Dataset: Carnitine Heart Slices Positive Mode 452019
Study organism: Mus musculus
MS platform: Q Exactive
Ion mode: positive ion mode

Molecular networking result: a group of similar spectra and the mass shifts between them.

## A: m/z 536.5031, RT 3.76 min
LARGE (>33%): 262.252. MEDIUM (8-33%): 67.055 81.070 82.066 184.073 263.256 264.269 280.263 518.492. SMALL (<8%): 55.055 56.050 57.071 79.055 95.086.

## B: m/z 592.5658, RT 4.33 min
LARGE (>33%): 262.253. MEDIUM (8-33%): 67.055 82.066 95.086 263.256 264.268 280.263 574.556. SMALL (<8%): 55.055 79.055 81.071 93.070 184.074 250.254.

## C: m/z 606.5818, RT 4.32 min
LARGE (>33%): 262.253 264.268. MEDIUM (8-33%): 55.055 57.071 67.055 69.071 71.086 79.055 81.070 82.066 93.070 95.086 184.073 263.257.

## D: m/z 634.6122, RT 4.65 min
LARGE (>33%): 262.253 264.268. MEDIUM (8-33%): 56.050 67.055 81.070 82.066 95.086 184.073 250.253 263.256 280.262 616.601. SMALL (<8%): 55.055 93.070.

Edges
D - A: 98.109 (+C7H14)
B - A: 56.063 (+C4H8)
D - C: 28.030 (+C2H4)

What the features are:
A: Likely formula C34H65NO3 ([M+H]+, ion C34H66NO3+). Likely class: Sphingolipids. Confidence 0.99.
D: Level 3: Cer 41:2;O2 | C41H79NO3 | [M+H]+. Sum composition; the individual chains are not resolved.
B: [M+H]+ of Cer 38:2;O2, C38H73NO3 (rule-based lipid annotation). Sum composition; the individual chains are not resolved.
C: Lipid: Cer 39:2;O2 (C39H75NO3, [M+H]+). Sum composition; the individual chains are not resolved.
